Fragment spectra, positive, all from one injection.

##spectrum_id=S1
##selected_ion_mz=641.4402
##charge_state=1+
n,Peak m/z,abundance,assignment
1,275.200,1000,C18H27O2+
2,623.430,736,C39H59O6+ loss of H2O
3,641.440,713,C39H61O7+ (precursor)
4,349.237,330,C21H33O4+
5,93.070,252,C7H9+
6,105.070,235,C8H9+
7,81.070,224,C6H9+
8,131.086,193,C10H11+
9,67.055,174,C5H7+
10,79.055,172,C6H7+
11,91.055,171,C7H7+
12,95.086,160,C7H11+
13,257.190,154,C18H25O+
14,107.086,137,C8H11+
15,119.086,135,C9H11+
16,133.101,129,C10H13+
17,145.101,129,C11H13+
18,293.211,114,
19,69.071,110,C5H9+
20,121.065,108,C8H9O+
21,55.055,106,C4H7+
22,624.433,103,
Tentative composition C39H61O7+. Retention time: 688 s.

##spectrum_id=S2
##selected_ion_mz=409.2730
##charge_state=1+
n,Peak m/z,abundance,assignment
1,409.273,1000,C27H37O3+ (precursor)
2,221.154,352,C14H21O2+ loss of C13H16O
3,109.101,318,C8H13+
4,105.070,307,C8H9+
5,119.086,206,C9H11+
6,95.050,194,C6H7O+
7,93.070,143,C7H9+
8,145.101,138,C11H13+
9,91.055,133,C7H7+
10,147.117,133,C11H15+
11,81.070,128,C6H9+
12,165.091,116,C10H13O2+
13,175.112,90,C12H15O+
14,95.086,90,C7H11+
15,67.055,85,C5H7+
16,107.086,84,C8H11+
17,133.101,81,C10H13+
18,79.055,81,C6H7+
19,131.086,78,C10H11+
20,234.161,74,C15H22O2+•
21,391.264,64,C27H35O2+ loss of H2O
22,203.144,63,C14H19O+
Ion C27H37O3+, likely [M+H]+ of C27H36O3; structure open. Retention time: 688 s.
Structure candidates for C27H36O3 [M+H]+, most likely first: Apo-10'-violaxanthal, CC(C=CC=O)=CC=CC=C(C)C=CC=C(C)C=CC12OC1(C)CC(O)CC2(C)C: 0.23; CC(C=CC=O)=CC=CC=C(C)C=CC=C(C)C1C=C2C(C)(C)CC(O)CC2(C)O1 (in silico): 0.05; CC(=O)CCCC(C)(C)C(=O)C=CC(C)=CC=CC(C)=CC=CC=C(C)C=CC=O: 0.03; none of these: 0.69

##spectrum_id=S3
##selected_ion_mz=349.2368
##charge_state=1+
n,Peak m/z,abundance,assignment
1,349.237,1000,C21H33O4+ (precursor)
2,275.200,664,C18H27O2+ loss of C3H6O2
3,81.070,165,C6H9+
4,93.070,156,C7H9+
5,67.055,125,C5H7+
6,105.070,123,C8H9+
7,293.211,116,
8,133.102,113,C10H13+
9,131.086,96,C10H11+
10,257.190,96,C18H25O+ loss of C3H8O3
11,79.055,93,C6H7+
12,107.086,90,C8H11+
13,91.055,89,C7H7+
14,95.086,88,C7H11+
15,69.071,79,C5H9+
16,147.117,76,C11H15+
17,57.034,74,
18,276.205,73,
19,109.065,63,C7H9O+
20,55.055,62,C4H7+
21,145.101,57,C11H13+
22,119.086,55,C9H11+
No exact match. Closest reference: FA 18:2;O3 ([M+H-2H2O]+ 293.2111), shifted by +56.0262 (+C3H4O). That gives C21H33O4+. Treat the relationship as a lead only. May be an in-source fragment of S1. Retention time: 690 s.

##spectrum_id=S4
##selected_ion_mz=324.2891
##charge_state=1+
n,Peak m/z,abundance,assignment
1,62.061,1000,C2H8NO+
2,324.290,544,C20H38NO2+ (precursor)
3,81.071,130,C6H9+
4,67.055,122,C5H7+
5,95.086,91,C7H11+
6,69.071,50,C5H9+
7,55.055,49,C4H7+
8,109.101,44,C8H13+
9,306.279,43,
Lipid NAE 18:2 (C20H37NO2, [M+H]+); chains and positions are not fixed. Retention time: 694 s.

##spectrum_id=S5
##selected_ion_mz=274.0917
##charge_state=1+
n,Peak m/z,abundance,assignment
1,121.029,1000,C7H5O2+ loss of C4H11NO5
2,167.034,693,C8H7O4+ loss of C3H9NO3
3,274.092,630,C11H16NO7+ (precursor)
4,197.045,456,C9H9O5+ loss of C2H7NO2
5,60.045,238,C2H6NO+
6,179.034,215,C9H7O4+ loss of C2H9NO3
7,151.039,166,C8H7O3+ loss of C3H9NO4
8,196.061,146,C9H10NO4+ loss of C2H6O3
9,214.071,138,C9H12NO5+ loss of C2H4O2
10,150.055,127,C8H8NO2+ loss of C3H8O5
11,166.050,123,C8H8NO3+ loss of C3H8O4
12,178.050,118,C9H8NO3+ loss of C2H8O4
13,120.045,114,C7H6NO+ loss of C4H10O6
14,96.045,107,C5H6NO+ loss of C6H10O6
15,123.044,104,C7H7O2+ loss of C4H9NO5
16,256.081,102,
17,172.060,100,
18,232.081,95,C9H14NO6+ loss of C2H2O
19,110.060,93,C6H8NO+ loss of C5H8O6
20,215.055,90,C9H11O6+ loss of C2H5NO
21,122.060,88,C7H8NO+ loss of C4H8O6
22,103.040,76,C4H7O3+ loss of C7H9NO4
Putatively N-acetylneuraminate (C11H19NO9, [M+H-2H2O]+): CC(=O)NC1C(O)CC(O)(C(=O)O)OC1C(O)C(O)CO. Compound class: Organic oxygen compounds > Organooxygen compounds. Retention time: 694 s.

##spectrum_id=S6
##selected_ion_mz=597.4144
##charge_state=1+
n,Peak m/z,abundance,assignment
1,597.414,1000,C37H57O6+ (precursor)
2,579.406,291,C37H55O5+ loss of H2O
3,91.055,191,C7H7+
4,93.070,189,C7H9+
5,81.070,169,C6H9+
6,67.055,160,C5H7+
7,79.055,159,C6H7+
8,105.070,130,C8H9+
9,95.086,127,C7H11+
10,133.101,118,C10H13+
11,119.086,109,C9H11+
12,55.055,106,C4H7+
13,131.086,101,C10H11+
14,145.101,92,C11H13+
15,159.117,88,C12H15+
16,69.071,85,C5H9+
17,147.117,53,C11H15+
18,109.102,51,C8H13+
19,117.070,42,C9H9+
20,275.201,42,C18H27O2+
21,157.102,41,C12H13+
22,83.086,37,C6H11+
Tentative composition C37H57O6+. Another ion of the same compound would help confirm this. Retention time: 696 s.

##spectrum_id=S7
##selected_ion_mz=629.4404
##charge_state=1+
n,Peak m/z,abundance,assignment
1,629.442,1000,C38H61O7+ (precursor)
2,81.070,771,C6H9+
3,597.416,652,C37H57O6+ loss of CH4O
4,79.055,548,C6H7+
5,71.050,518,C4H7O+
6,231.174,496,C16H23O+
7,105.070,489,C8H9+
8,119.086,424,C9H11+
9,579.404,407,C37H55O5+ loss of CH6O2
10,91.055,397,C7H7+
11,147.117,369,C11H15+
12,93.071,349,C7H9+
13,67.055,347,C5H7+
14,133.101,329,C10H13+
15,333.242,322,C21H33O3+
16,305.211,312,C19H29O3+
17,95.086,302,C7H11+
18,611.433,253,C38H59O6+ loss of H2O
19,259.206,249,C18H27O+
20,131.085,245,C10H11+
21,213.164,229,C16H21+
22,107.086,220,C8H11+
Precursor ion composition C38H61O7+; no structure assigned. Retention time: 698 s.

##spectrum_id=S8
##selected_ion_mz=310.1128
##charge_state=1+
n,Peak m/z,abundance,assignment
1,274.092,1000,C11H16NO7+ loss of 2 H2O
2,121.029,487,C7H5O2+ loss of C4H15NO7
3,167.034,351,C8H7O4+ loss of C3H13NO5
4,292.102,311,C11H18NO8+ loss of H2O
5,197.045,251,C9H9O5+ loss of C2H11NO4
6,112.040,220,C5H6NO2+ loss of C6H14O7
7,84.045,204,C4H6NO+
8,277.207,194,
9,68.050,184,C4H6N+
10,60.045,183,C2H6NO+
11,232.081,171,
12,196.061,154,C9H10NO4+ loss of C2H10O5
13,130.050,147,C5H8NO3+ loss of C6H12O6
14,256.082,145,C11H14NO6+ loss of 3 H2O
15,172.060,136,C7H10NO4+ loss of C4H10O5
16,214.071,136,C9H12NO5+ loss of C2H8O4
17,275.096,124,
18,179.034,116,C9H7O4+ loss of C2H13NO5
19,250.092,113,C9H16NO7+ loss of C2H4O2
20,136.039,112,C7H6NO2+ loss of C4H14O7
21,154.050,110,C7H8NO3+ loss of C4H12O6
22,123.044,108,C7H7O2+ loss of C4H13NO7
Neutral formula C11H19NO9 ([M+H]+); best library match N-acetylneuraminate, SMILES CC(=O)NC1C(O)CC(O)(C(=O)O)OC1C(O)C(O)CO. Could also be Aceneuramic acid (CC(=O)NC(C(O)CC(=O)C(=O)O)C(O)C(O)C(O)CO). Retention time: 700 s.

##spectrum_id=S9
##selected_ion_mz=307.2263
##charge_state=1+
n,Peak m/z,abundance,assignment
1,275.200,1000,C18H27O2+ loss of CH4O
2,97.065,385,C6H9O+
3,81.070,384,C6H9+
4,307.227,383,C19H31O3+ (precursor)
5,105.070,287,C8H9+
6,133.101,227,C10H13+ loss of C9H18O3
7,67.055,203,C5H7+
8,93.070,199,C7H9+
9,91.055,199,C7H7+
10,79.055,198,C6H7+
11,69.071,198,C5H9+
12,81.034,160,
13,119.086,157,C9H11+ loss of C10H20O3
14,95.086,155,C7H11+
15,55.019,151,C3H3O+
16,131.086,132,C10H11+ loss of C9H20O3
17,159.117,128,C12H15+ loss of C7H16O3
18,107.049,115,C7H7O+
19,177.127,106,C12H17O+ loss of C7H14O2
20,179.143,100,
21,135.117,92,C10H15+ loss of C9H16O3
22,107.086,92,C8H11+
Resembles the [M+H-2H2O]+ spectrum of FA 18:2;O3 (m/z 293.2111); the precursor differs by +CH2. Ion formula C19H31O3+. The link is tentative. Retention time: 700 s.

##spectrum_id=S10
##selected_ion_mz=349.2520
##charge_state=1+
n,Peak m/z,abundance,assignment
1,349.252,1000,C25H33O+ (precursor)
2,105.070,394,C8H9+
3,119.086,383,C9H11+
4,121.101,355,C9H13+
5,107.086,273,C8H11+
6,93.070,264,C7H9+
7,145.102,255,C11H13+
8,109.102,250,C8H13+
9,95.086,246,C7H11+
10,81.070,221,C6H9+
11,133.101,215,C10H13+
12,131.086,213,C10H11+
13,157.102,195,C12H13+ loss of C13H20O
14,143.085,182,C11H11+
15,91.055,150,C7H7+
16,135.117,150,C10H15+
17,95.050,148,C6H7O+
18,209.132,143,C16H17+ loss of C9H16O
19,67.055,141,C5H7+
20,227.144,123,C16H19O+ loss of C9H14
21,171.117,117,C13H15+ loss of C12H18O
22,187.148,115,C14H19+ loss of C11H14O
The ion is C25H33O+. Retention time: 702 s.

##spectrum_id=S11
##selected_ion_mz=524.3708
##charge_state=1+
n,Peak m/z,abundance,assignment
1,524.371,1000,C26H55NO7P+ (precursor)
2,184.073,819,C5H15NO4P+
3,104.107,816,C5H14NO+
4,86.097,392,C5H12N+
5,125.000,204,C2H6O4P+
6,60.082,113,C3H10N+
7,506.360,41,C26H53NO6P+ loss of H2O
8,71.074,34,
9,185.077,33,
Fragments are those of a lysophosphatidylcholine. Mass fits LPC 18:0, C26H54NO7P, as [M+H]+. Retention time: 704 s.

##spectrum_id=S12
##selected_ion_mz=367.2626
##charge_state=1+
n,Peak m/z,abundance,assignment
1,367.263,1000,C25H35O2+ (precursor)
2,119.086,958,C9H11+
3,145.101,610,C11H13+
4,105.070,589,C8H9+
5,157.101,532,C12H13+
6,81.070,513,C6H9+
7,107.086,509,C8H11+
8,93.070,471,C7H9+
9,133.101,451,C10H13+
10,121.101,432,C9H13+
11,95.086,431,C7H11+
12,159.117,414,C12H15+
13,91.055,406,C7H7+
14,209.133,390,C16H17+ loss of C9H18O2
15,109.101,388,C8H13+
16,131.086,388,C10H11+
17,161.097,369,C11H13O+
18,173.133,352,C13H17+ loss of C12H18O2
19,227.144,350,C16H19O+ loss of C9H16O
20,55.055,340,C4H7+
21,67.055,336,C5H7+
22,79.055,321,C6H7+
The ion is C25H35O2+. Likely class: Prenol lipids. Retention time: 704 s.

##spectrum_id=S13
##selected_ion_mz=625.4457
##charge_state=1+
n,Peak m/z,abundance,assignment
1,625.446,1000,C39H61O6+ (precursor)
2,607.435,398,C39H59O5+ loss of H2O
3,275.201,187,C18H27O2+
4,81.070,164,C6H9+
5,259.206,160,C18H27O+
6,93.070,159,C7H9+
7,91.055,154,C7H7+
8,349.237,150,
9,67.055,144,C5H7+
10,105.070,143,C8H9+
11,119.086,140,C9H11+
12,79.055,132,C6H7+
13,95.086,100,C7H11+
14,131.086,99,C10H11+
15,107.086,98,C8H11+
16,145.101,93,C11H13+
17,133.101,93,C10H13+
18,161.133,91,C12H17+
19,241.195,83,C18H25+
20,147.117,83,C11H15+
21,55.055,73,C4H7+
22,333.243,71,C21H33O3+
Tentative composition C39H61O6+. Retention time: 708 s.

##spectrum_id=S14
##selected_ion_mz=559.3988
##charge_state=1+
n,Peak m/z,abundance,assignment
1,541.389,1000,C34H53O5+ loss of H2O
2,93.070,317,C7H9+
3,335.258,308,C21H35O3+
4,67.055,293,C5H7+
5,79.055,291,C6H7+
6,81.070,236,C6H9+
7,281.175,234,C16H25O4+
8,95.086,188,C7H11+
9,91.055,170,C7H7+
10,559.400,166,C34H55O6+ (precursor)
11,147.117,133,C11H15+
12,542.391,130,
13,105.070,121,C8H9+
14,107.086,120,C8H11+
15,119.086,92,C9H11+
16,171.117,77,C13H15+
17,55.055,77,C4H7+
18,121.101,77,C9H13+
19,95.050,67,C6H7O+
20,69.071,65,C5H9+
21,261.221,58,
22,161.133,56,C12H17+
Tentative composition C34H55O6+. Retention time: 712 s.

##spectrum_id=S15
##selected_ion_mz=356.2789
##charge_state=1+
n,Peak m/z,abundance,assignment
1,307.227,1000,C19H31O3+ loss of CH7NO
2,275.200,489,C18H27O2+ loss of C2H11NO2
3,81.070,248,C6H9+
4,308.230,158,
5,109.065,110,C7H9O+
6,67.055,101,C5H7+
7,79.055,85,C6H7+
8,95.086,85,C7H11+
9,71.050,82,C4H7O+
10,93.070,80,C7H9+
11,105.070,78,C8H9+
12,55.055,68,C4H7+
13,83.086,66,C6H11+
14,119.086,66,C9H11+
15,69.071,59,C5H9+
16,133.101,58,C10H13+
17,147.117,55,C11H15+
18,131.086,54,C10H11+
19,276.205,52,
20,149.133,49,C11H17+
21,145.101,47,C11H13+
22,91.055,47,C7H7+
The ion is C20H38NO4+. Retention time: 713 s.

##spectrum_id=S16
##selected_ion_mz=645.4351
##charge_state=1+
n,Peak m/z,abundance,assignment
1,81.070,1000,C6H9+
2,595.399,756,C37H55O6+ loss of CH6O2
3,109.065,648,C7H9O+
4,627.425,581,C38H59O7+ loss of H2O
5,645.435,320,C38H61O8+ (precursor)
6,79.055,302,C6H7+
7,613.410,294,C37H57O7+ loss of CH4O
8,275.200,224,
9,67.055,201,C5H7+
10,119.086,186,C9H11+
11,95.086,177,C7H11+
12,93.070,176,C7H9+
13,91.055,172,C7H7+
14,321.206,168,C19H29O4+
15,71.050,161,C4H7O+
16,55.055,143,C4H7+
17,596.403,129,
18,105.070,129,C8H9+
19,349.238,111,C21H33O4+
20,628.433,110,C38H60O7+•
21,133.101,106,C10H13+
22,247.168,101,
Tentative composition C38H61O8+. Retention time: 718 s.

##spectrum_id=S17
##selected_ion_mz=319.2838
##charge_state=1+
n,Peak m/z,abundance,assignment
1,89.060,1000,
2,151.096,599,C6H15O4+ loss of C12H24
3,57.071,394,C4H9+
4,133.086,276,
5,71.086,273,C5H11+
6,85.102,174,C6H13+
7,319.281,114,C18H39O4+ (precursor)
8,107.071,57,C4H11O3+
Triethylene Glycol Monododecyl Ether, C18H38O4, [M+H]+, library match (level 2). SMILES OCCOCCOCCOCCCCCCCCCCCC Chain, branch and double-bond positions are not determined. Retention time: 725 s.

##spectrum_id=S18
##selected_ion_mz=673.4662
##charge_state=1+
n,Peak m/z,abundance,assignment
1,623.430,1000,C39H59O6+ loss of CH6O2
2,275.200,666,C18H27O2+
3,641.440,497,
4,81.070,448,C6H9+
5,349.237,386,
6,655.457,322,C40H63O7+ loss of H2O
7,67.055,230,C5H7+
8,79.055,216,C6H7+
9,91.055,198,C7H7+
10,93.070,195,C7H9+
11,105.070,193,C8H9+
12,673.468,190,C40H65O8+ (precursor)
13,95.086,179,C7H11+
14,55.055,172,C4H7+
15,119.086,158,C9H11+
16,624.432,157,
17,133.101,152,C10H13+
18,109.065,149,C7H9O+
19,107.086,135,C8H11+
20,83.086,131,C6H11+
21,147.117,126,C11H15+
22,131.085,124,C10H11+
The ion is C40H65O8+. Retention time: 730 s.

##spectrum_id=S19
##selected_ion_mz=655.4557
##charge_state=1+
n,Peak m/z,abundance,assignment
1,655.456,1000,C40H63O7+ (precursor)
2,81.070,317,C6H9+
3,275.200,291,C18H27O2+
4,67.055,225,C5H7+
5,79.055,198,C6H7+
6,105.070,183,C8H9+
7,93.070,182,C7H9+
8,91.055,160,C7H7+
9,119.086,149,C9H11+
10,95.086,136,C7H11+
11,623.430,121,C39H59O6+ loss of CH4O
12,107.086,115,C8H11+
13,133.101,101,C10H13+
14,55.055,97,C4H7+
15,71.050,95,C4H7O+
16,131.086,94,C10H11+
17,145.101,81,C11H13+
18,69.071,81,C5H9+
19,109.065,74,C7H9O+
20,95.050,73,C6H7O+
21,121.102,71,C9H13+
22,159.117,66,C12H15+
The ion is C40H63O7+. Another ion of the same compound would help confirm this. Retention time: 731 s.

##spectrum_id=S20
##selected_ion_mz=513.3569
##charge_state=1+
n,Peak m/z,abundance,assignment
1,513.357,1000,C32H49O5+ (precursor)
2,91.055,265,C7H7+
3,67.055,139,C5H7+
4,79.055,120,C6H7+
5,105.070,117,C8H9+
6,93.070,104,C7H9+
7,81.070,100,C6H9+
8,133.101,75,C10H13+
9,95.086,59,C7H11+
10,107.086,47,C8H11+
11,121.101,45,C9H13+
12,119.086,45,C9H11+
13,55.055,44,C4H7+
14,131.085,39,C10H11+
15,117.070,31,C9H9+
16,495.346,30,
17,69.071,29,C5H9+
18,107.050,27,C7H7O+
19,135.117,27,C10H15+
20,83.050,26,C5H7O+
21,95.050,26,C6H7O+
22,169.101,25,C13H13+
The ion is C32H49O5+. Retention time: 734 s.

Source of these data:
Run type: pooled QC
Project: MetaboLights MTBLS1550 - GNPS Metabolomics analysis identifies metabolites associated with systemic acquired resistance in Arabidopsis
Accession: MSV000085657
